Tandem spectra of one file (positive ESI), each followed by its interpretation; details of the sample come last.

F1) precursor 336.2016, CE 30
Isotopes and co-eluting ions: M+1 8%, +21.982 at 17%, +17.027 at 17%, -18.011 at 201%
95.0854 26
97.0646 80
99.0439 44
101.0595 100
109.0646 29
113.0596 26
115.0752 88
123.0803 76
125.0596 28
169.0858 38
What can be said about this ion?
Fragments: 115.0752 C6H11O2+, 101.0595 C5H9O2+. Ion formula C15H30NO7+; adduct and structure open. Observed at 0.0 min.

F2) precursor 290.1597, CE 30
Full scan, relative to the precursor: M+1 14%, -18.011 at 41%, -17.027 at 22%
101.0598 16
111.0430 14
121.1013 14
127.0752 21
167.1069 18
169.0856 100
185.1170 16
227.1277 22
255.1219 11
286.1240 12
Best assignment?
Fragment formulas: 227.1277 C12H19O4+, 169.0856 C9H13O3+, 167.1069 C10H15O2+, 127.0752 C7H11O2+. Likely formula C13H20O6 ([M+NH4]+, ion C13H24NO6+). Observed at 0.0 min.

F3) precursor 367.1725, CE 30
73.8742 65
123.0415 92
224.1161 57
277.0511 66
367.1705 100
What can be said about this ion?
Ion formula C17H28NaO7+; adduct and structure open. This ion alone may not settle the call. Observed at 0.1 min.

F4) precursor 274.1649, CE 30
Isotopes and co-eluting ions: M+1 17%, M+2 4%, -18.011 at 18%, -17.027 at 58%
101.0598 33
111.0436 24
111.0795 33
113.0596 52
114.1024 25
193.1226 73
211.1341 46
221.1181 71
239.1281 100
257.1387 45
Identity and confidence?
Main product ions: 257.1387 C13H21O5+, 239.1281 C13H19O4+, 193.1226 C12H17O2+, 113.0596 C6H9O2+. Likely formula C13H20O5 ([M+NH4]+, ion C13H24NO5+). Observed at 0.2 min.
Structure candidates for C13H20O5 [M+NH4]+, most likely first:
  20% CC1CC(C)(C2OC(=O)C(C)C(O)C2C)OC1=O
  8% CC(=O)C1(C)CC2(O)CC(C)(C(C)=O)OC2(C)O1
  72% none of these

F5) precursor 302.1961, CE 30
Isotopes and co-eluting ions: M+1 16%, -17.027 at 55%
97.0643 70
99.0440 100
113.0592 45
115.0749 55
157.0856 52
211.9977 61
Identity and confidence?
Main product ions: 115.0749 C6H11O2+, 99.0440 C5H7O2+, 97.0643 C6H9O+. Ion formula C15H28NO5+; adduct and structure open. Observed at 0.2 min.

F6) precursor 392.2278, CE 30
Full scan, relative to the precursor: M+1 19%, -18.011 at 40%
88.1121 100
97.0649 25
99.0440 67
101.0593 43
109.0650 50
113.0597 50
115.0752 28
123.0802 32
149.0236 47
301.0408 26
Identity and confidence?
Assigned ions: 113.0597 C6H9O2+, 99.0440 C5H7O2+. Best ion formula, uncertain: C18H34NO8+. Observed at 0.3 min.

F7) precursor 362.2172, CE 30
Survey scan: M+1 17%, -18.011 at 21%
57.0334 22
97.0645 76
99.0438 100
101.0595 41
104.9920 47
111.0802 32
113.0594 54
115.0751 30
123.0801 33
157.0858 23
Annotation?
Fragment formulas: 113.0594 C6H9O2+, 99.0438 C5H7O2+, 97.0645 C6H9O+. Best ion formula, uncertain: C17H32NO7+. Observed at 0.4 min.

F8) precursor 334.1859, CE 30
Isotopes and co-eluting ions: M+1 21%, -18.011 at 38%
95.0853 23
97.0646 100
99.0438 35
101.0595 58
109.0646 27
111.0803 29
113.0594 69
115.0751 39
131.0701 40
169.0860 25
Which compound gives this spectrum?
Ion formula C15H28NO7+; adduct and structure open. Observed at 0.4 min.

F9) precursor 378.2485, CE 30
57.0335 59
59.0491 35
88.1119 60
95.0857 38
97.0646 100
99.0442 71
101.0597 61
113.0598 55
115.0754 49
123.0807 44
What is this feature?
Peaks explained: 101.0597 C5H9O2+, 99.0442 C5H7O2+, 97.0646 C6H9O+. Ion formula C18H36NO7+; adduct and structure open. Observed at 0.6 min.

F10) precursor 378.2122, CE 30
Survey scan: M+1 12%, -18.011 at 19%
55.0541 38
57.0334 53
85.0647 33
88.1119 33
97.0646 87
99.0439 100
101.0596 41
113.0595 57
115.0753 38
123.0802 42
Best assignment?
Main product ions: 99.0439 C5H7O2+, 97.0646 C6H9O+. Ion formula C17H32NO8+; adduct and structure open. Observed at 0.6 min.

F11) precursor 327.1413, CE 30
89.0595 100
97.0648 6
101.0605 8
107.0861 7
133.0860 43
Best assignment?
Ion formula C14H24NaO7+; adduct and structure open. This ion alone may not settle the call. Observed at 0.6 min.

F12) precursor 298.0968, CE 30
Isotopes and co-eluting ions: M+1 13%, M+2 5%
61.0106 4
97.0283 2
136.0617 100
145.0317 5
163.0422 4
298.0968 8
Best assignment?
Assigned ions: 145.0317 C6H9O2S+, 136.0617 C5H6N5+. [M+H]+, C11H15N5O3S, c12ncnc(N)c1ncn2C1OC(CSC)C(O)C1O, 5'-methylthioadenosine [level 2]. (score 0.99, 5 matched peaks). Observed at 0.6 min.

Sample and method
Sample origin: Caenorhabditis elegans
Instrument: Thermo Orbitrap ID-X Tribrid
Method: positive mode lipidomics, C18
Genotype: wild type
Medium: NGM plates with OP50, 51 mM NaCl
Time: day 1 adult
Material: whole worms (day 1 adults)
This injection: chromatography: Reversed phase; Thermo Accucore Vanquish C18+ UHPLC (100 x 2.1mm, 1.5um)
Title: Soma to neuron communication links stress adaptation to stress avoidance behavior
